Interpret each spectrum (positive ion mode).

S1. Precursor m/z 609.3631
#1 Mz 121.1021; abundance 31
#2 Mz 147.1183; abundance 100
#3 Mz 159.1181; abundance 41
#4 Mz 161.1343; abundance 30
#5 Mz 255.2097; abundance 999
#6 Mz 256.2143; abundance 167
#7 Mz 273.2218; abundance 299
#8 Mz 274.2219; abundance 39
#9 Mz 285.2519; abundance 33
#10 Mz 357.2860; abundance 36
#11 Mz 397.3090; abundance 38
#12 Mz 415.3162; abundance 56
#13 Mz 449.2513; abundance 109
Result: Likely formula C33H52O10 ([M+H]+, ion C33H53O10+). Likely class: Steroids and steroid derivatives. Elutes at 5.5 min.
Assigned peaks: 147.1183 C11H15+ | 159.1181 C12H15+ | 255.2097 C19H27+ | 273.2218 C19H29O+ | 415.3162 C27H43O3+ | 449.2513 C25H37O7+

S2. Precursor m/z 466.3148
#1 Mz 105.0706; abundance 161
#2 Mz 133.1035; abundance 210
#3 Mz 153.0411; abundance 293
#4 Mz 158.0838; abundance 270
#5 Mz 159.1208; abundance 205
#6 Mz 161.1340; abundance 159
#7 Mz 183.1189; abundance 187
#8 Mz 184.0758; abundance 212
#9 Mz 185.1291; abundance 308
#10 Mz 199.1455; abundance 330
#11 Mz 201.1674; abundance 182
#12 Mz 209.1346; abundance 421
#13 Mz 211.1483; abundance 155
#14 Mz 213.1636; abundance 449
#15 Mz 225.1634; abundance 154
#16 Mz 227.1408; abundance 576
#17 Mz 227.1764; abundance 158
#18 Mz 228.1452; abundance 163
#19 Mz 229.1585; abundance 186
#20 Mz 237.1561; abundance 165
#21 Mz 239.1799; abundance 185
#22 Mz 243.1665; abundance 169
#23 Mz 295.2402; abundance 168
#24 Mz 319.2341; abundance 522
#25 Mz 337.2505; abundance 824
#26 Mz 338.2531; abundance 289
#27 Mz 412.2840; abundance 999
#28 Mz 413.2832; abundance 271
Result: Formula C26H43NO6, ion [M+H]+. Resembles glycocholic acid (CC(CCC(=O)NCC(=O)O)C1CCC2C3C(O)CC4CC(O)CCC4(C)C3CC(O)C12C) but not peak for peak; possibly an isomer. Elutes at 5.7 min.
Assigned peaks: 105.0706 C8H9+ | 161.1340 C12H17+ | 199.1455 C15H19+ | 211.1483 C16H19+ | 213.1636 C16H21+ | 225.1634 C17H21+ | 227.1408 C16H19O+ | 227.1764 C17H23+ | 229.1585 C16H21O+ | 239.1799 C18H23+ | 337.2505 C24H33O+ | 412.2840 C26H38NO3+

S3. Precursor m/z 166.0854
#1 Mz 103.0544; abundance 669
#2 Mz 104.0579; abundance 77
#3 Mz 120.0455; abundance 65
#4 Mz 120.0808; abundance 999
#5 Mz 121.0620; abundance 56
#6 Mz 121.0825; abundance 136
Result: [M+H]+ of C9H11NO2: Phenylalanine, NC(Cc1ccccc1)C(=O)O. Likely class: Carboxylic acids and derivatives. Elutes at 0.5 min.
Possible structures for C9H11NO2 [M+H]+ (probability): Phenylalanine, NC(Cc1ccccc1)C(=O)O (0.92) | something else (0.08)
Assigned peaks: 103.0544 C8H7+ | 120.0455 C7H6NO+ | 120.0808 C8H10N+ phenylalanine immonium

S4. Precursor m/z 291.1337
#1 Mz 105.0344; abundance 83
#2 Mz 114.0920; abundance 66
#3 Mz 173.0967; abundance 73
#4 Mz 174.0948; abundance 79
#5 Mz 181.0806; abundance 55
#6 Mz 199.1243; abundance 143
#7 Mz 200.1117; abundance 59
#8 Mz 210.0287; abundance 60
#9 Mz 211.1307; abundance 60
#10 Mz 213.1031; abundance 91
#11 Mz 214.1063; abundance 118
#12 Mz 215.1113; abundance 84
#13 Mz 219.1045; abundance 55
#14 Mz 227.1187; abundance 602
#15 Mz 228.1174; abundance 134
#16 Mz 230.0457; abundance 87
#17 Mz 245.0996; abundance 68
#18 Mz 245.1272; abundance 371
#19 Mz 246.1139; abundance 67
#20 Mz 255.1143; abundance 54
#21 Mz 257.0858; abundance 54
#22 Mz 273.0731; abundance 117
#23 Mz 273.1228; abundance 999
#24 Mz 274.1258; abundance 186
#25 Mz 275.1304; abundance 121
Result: Likely formula C15H18N2O4 ([M+H]+, ion C15H19N2O4+). Elutes at 1.5 min.
Assigned peaks: 105.0344 C7H5O+ | 114.0920 C6H12NO+ | 173.0967 C12H13O+ | 199.1243 C13H15N2+ | 213.1031 C13H13N2O+ | 214.1063 C10H16NO4+ | 227.1187 C14H15N2O+ | 245.1272 C14H17N2O2+ | 246.1139 C14H16NO3+ | 255.1143 C15H15N2O2+ | 273.1228 C15H17N2O3+

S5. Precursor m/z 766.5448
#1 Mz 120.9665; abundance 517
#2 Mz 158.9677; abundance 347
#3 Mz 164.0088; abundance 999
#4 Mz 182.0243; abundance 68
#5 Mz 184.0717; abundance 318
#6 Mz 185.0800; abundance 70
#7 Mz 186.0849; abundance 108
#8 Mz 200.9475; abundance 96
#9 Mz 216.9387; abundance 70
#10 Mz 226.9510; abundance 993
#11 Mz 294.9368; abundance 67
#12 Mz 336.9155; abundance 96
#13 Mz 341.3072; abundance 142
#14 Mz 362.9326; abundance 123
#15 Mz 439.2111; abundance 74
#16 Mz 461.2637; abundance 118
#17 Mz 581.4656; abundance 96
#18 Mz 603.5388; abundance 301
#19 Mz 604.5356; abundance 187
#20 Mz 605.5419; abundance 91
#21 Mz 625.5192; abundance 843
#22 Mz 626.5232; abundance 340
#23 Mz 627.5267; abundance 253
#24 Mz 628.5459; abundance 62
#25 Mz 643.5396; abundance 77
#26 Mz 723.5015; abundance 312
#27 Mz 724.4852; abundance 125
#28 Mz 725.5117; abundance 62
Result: Composition C43H77NO8P+; not identified further. Elutes at 12.2 min.
Assigned peaks: 120.9665 C2H2O4P+ | 158.9677 CH4O7P+ | 164.0088 C4H7NO4P+ | 184.0717 C5H15NO4P+ | 185.0800 C9H13O4+ | 461.2637 C23H42O7P+ | 603.5388 C39H71O4+ | 625.5192 C41H69O4+ | 723.5015 C41H72O8P+ | 724.4852 C40H71NO8P+ | 725.5117 C41H74O8P+

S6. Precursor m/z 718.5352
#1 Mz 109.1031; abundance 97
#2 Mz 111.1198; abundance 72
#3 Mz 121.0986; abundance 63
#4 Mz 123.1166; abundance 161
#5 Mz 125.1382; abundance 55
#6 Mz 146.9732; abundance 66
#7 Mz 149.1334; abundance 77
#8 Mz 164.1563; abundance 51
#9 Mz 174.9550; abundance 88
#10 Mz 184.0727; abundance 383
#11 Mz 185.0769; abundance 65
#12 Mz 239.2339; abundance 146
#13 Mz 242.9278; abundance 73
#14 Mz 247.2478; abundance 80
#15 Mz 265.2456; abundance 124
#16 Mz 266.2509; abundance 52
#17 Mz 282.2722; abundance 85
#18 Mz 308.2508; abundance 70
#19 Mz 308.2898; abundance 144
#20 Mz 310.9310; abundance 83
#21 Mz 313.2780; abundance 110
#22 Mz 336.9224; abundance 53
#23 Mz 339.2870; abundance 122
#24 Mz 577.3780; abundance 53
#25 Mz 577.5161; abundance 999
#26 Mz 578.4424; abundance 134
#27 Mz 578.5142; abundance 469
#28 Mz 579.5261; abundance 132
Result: Composition C39H77NO8P+; not identified further. Elutes at 8.6 min.
Assigned peaks: 123.1166 C9H15+ | 149.1334 C11H17+ | 184.0727 C5H15NO4P+ | 239.2339 C16H31O+ | 339.2870 C21H39O3+ | 577.5161 C37H69O4+ | 578.5142 C36H68NO4+

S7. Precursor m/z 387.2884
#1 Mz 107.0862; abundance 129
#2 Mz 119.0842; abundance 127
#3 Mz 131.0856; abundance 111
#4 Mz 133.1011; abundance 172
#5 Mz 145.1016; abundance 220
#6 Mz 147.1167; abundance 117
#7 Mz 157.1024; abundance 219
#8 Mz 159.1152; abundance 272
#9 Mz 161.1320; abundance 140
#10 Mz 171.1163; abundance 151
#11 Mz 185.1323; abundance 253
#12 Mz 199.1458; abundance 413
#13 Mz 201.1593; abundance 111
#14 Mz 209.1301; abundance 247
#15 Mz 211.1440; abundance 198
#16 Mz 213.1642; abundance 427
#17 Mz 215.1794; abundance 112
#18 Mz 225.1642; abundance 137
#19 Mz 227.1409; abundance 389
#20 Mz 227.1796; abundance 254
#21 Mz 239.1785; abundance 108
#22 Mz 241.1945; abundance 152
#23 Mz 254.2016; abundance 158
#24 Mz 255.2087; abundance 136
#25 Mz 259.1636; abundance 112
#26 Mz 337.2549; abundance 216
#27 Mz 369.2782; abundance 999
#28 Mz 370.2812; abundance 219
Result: Composition C25H39O3+; not identified further. Elutes at 5.6 min.
Assigned peaks: 107.0862 C8H11+ | 119.0842 C9H11+ | 131.0856 C10H11+ | 133.1011 C10H13+ | 145.1016 C11H13+ | 147.1167 C11H15+ | 157.1024 C12H13+ | 159.1152 C12H15+ | 161.1320 C12H17+ | 171.1163 C13H15+ | 185.1323 C14H17+ | 199.1458 C15H19+ | 209.1301 C16H17+ | 213.1642 C16H21+ | 215.1794 C16H23+ | 225.1642 C17H21+ | 227.1409 C16H19O+ | 227.1796 C17H23+ | 239.1785 C18H23+ | 241.1945 C18H25+ | 255.2087 C19H27+ | 337.2549 C24H33O+ | 369.2782 C25H37O2+

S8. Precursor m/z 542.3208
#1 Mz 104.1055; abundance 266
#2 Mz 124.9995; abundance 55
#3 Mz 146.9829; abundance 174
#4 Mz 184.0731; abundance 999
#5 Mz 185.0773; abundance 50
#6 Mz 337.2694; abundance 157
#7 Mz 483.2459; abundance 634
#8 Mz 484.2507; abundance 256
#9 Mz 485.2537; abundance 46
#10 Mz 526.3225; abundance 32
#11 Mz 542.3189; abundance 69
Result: Composition C26H50NNaO7P+; not identified further. Likely class: Glycerophospholipids. Elutes at 5.8 min.
Assigned peaks: 104.1055 C5H14NO+ | 483.2459 C23H41NaO7P+ | 542.3189 precursor

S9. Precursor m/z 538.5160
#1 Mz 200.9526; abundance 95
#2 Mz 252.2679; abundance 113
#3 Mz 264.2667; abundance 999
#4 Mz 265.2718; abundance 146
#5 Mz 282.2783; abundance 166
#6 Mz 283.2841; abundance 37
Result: ceramide; Cer 18:1;O2/16:0; C34H67NO3; [M+H]+. Elutes at 9.4 min.
Assigned peaks: 252.2679 C17H34N+ | 264.2667 C18H34N+ | 282.2783 C18H36NO+

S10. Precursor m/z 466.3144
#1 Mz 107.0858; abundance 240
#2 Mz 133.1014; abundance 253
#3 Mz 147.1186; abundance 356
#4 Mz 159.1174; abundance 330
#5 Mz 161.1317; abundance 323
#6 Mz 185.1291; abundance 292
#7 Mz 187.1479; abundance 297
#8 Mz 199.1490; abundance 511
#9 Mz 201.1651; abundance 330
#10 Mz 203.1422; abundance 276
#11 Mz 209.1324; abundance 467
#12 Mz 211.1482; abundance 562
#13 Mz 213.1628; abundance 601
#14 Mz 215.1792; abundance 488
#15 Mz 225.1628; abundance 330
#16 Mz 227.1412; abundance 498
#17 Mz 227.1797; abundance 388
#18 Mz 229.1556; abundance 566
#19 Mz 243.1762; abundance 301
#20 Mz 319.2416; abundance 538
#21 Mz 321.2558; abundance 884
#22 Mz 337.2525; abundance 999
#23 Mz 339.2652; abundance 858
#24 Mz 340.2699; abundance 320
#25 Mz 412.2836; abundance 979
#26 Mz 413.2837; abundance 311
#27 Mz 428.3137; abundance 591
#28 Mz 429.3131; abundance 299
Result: Tentative: glycocholic acid (C26H43NO6, [M+H]+), CC(CCC(=O)NCC(=O)O)C1CCC2C3C(O)CC4CC(O)CCC4(C)C3CC(O)C12C, or a close isomer. Elutes at 5.5 min.
Assigned peaks: 107.0858 C8H11+ | 133.1014 C10H13+ | 159.1174 C12H15+ | 161.1317 C12H17+ | 187.1479 C14H19+ | 199.1490 C15H19+ | 201.1651 C15H21+ | 209.1324 C16H17+ | 211.1482 C16H19+ | 213.1628 C16H21+ | 225.1628 C17H21+ | 227.1412 C16H19O+ | 227.1797 C17H23+ | 229.1556 C16H21O+ | 243.1762 C17H23O+ | 319.2416 C24H31+ | 337.2525 C24H33O+ | 412.2836 C26H38NO3+

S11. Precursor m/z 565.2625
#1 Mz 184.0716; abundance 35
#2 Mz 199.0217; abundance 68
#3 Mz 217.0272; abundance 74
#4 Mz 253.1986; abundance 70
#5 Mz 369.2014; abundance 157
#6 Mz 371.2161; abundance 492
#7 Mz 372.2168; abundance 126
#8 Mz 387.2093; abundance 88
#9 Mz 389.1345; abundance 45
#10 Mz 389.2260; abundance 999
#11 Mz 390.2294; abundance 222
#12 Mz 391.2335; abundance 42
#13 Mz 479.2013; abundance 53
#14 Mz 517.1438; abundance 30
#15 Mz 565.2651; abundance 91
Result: Likely formula C27H42O11 ([M+Na]+, ion C27H42NaO11+). Elutes at 3.7 min.
Possible structures for C27H42O11 [M+Na]+ (probability): CC12CCC(OC3OC(C(=O)O)C(O)C(O)C3O)CC1CCC1C2C(O)CC2(C)C1CCC2(O)C(=O)CO (0.14) | COC(=O)C1(C)CCCC2(C)C1C(O)C(O)C13CC(CCC21)C(C)(OC1OC(C(=O)O)C(O)C(O)C1O)C3 (in silico) (0.10) | something else (0.76)
Assigned peaks: 369.2014 C21H30NaO4+ | 371.2161 C21H32NaO4+ | 387.2093 C21H32NaO5+ | 389.2260 C21H34NaO5+ | 565.2651 precursor

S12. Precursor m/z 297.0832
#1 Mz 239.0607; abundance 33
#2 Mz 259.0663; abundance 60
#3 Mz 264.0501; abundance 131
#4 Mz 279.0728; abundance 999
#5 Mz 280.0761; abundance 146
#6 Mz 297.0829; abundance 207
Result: [M+H]+ of Flunixin (C14H11F3N2O2); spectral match. n1cccc(C(=O)O)c1Nc1cccc(C(F)(F)F)c1C. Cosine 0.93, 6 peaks. Elutes at 4.6 min.
Assigned peaks: 239.0607 C11H9F2N2O2+ | 279.0728 C14H10F3N2O+ | 297.0829 precursor

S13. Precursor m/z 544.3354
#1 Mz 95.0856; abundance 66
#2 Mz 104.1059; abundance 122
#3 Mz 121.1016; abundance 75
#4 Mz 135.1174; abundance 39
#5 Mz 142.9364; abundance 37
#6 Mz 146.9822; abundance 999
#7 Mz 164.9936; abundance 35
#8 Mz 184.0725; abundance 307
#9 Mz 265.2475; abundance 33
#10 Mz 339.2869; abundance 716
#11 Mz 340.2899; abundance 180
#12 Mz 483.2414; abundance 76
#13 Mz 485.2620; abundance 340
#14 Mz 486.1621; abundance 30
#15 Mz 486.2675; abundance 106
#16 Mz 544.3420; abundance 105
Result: Likely formula C26H52NO7P ([M+Na]+, ion C26H52NNaO7P+). Likely class: Glycerophospholipids. Elutes at 6.0 min.
Assigned peaks: 95.0856 C7H11+ | 104.1059 C5H14NO+ | 121.1016 C9H13+ | 485.2620 C23H43NaO7P+ | 544.3420 precursor

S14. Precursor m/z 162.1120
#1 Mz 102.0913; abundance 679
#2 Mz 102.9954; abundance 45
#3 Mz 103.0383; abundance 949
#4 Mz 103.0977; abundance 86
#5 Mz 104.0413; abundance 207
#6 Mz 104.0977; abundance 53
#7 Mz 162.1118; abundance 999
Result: Composition C7H16NO3+; not identified further. Elutes at 0.3 min.
Assigned peaks: 102.0913 C5H12NO+ | 103.0383 C4H7O3+ | 162.1118 precursor

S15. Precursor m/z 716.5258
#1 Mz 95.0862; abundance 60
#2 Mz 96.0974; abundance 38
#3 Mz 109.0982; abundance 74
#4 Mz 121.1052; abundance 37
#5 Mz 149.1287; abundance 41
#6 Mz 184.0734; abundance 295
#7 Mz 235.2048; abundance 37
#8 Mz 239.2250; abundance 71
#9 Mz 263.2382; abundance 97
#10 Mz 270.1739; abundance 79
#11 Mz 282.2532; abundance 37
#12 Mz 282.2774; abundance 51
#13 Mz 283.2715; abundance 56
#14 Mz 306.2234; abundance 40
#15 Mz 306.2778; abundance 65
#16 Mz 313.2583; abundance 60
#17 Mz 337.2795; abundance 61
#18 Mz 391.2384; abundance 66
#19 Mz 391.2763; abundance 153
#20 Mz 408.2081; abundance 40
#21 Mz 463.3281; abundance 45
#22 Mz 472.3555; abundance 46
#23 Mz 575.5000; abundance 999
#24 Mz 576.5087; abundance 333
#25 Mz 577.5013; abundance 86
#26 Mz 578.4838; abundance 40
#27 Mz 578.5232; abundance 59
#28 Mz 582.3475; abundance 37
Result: Composition C39H75NO8P+; not identified further. Likely class: Glycerophospholipids. Elutes at 7.4 min.
Assigned peaks: 95.0862 C7H11+ | 263.2382 C18H31O+ | 282.2774 C18H36NO+ | 306.2778 C20H36NO+ | 472.3555 C26H51NO4P+ | 575.5000 C37H67O4+ | 576.5087 C33H71NO4P+ | 578.4838 C32H69NO5P+

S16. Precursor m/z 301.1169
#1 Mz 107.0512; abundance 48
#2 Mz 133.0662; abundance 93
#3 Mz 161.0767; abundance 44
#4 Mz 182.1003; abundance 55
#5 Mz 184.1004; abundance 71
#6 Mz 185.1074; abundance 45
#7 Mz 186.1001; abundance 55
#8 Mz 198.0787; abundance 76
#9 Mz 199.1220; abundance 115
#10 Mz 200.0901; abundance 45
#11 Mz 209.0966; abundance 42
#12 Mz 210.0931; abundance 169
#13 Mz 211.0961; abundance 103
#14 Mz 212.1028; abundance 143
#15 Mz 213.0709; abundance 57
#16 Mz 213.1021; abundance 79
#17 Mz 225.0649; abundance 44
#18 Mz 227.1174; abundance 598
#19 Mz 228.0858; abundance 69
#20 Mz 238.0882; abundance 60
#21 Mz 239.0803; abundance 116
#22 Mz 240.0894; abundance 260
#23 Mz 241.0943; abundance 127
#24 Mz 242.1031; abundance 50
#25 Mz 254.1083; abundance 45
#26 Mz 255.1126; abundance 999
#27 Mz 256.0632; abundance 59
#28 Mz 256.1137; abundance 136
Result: Likely formula C16H16N2O4 ([M+H]+, ion C16H17N2O4+). Elutes at 3.6 min.
Assigned peaks: 133.0662 C9H9O+ | 185.1074 C12H13N2+ | 199.1220 C13H15N2+ | 209.0966 C15H13O+ | 210.0931 C14H12NO+ | 213.1021 C13H13N2O+ | 225.0649 C13H9N2O2+ | 227.1174 C14H15N2O+ | 238.0882 C15H12NO2+ | 239.0803 C14H11N2O2+ | 255.1126 C15H15N2O2+

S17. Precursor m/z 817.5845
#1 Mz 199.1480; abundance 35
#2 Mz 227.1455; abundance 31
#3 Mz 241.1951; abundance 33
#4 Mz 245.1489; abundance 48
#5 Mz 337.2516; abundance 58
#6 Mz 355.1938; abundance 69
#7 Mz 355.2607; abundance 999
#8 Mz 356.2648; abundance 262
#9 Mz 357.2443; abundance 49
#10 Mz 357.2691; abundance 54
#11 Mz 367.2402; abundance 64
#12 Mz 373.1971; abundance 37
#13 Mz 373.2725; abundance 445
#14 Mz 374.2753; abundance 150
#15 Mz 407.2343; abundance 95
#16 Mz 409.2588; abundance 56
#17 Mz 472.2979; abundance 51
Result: Composition C48H81O10+; not identified further. Elutes at 5.0 min.
Possible structures for C24H40O5 [2M+H]+ (probability): cholic acid, CC(CCC(=O)O)C1CCC2C3C(O)CC4CC(O)CCC4(C)C3CC(O)C12C (0.30) | something else (0.70)
Assigned peaks: 337.2516 C24H33O+ | 355.2607 C24H35O2+ | 357.2443 C23H33O3+ | 367.2402 C28H31+ | 373.2725 C24H37O3+ | 407.2343 C30H31O+ | 409.2588 C23H37O6+

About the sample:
Source given for the study: animalia
MS platform: maXis
Preparation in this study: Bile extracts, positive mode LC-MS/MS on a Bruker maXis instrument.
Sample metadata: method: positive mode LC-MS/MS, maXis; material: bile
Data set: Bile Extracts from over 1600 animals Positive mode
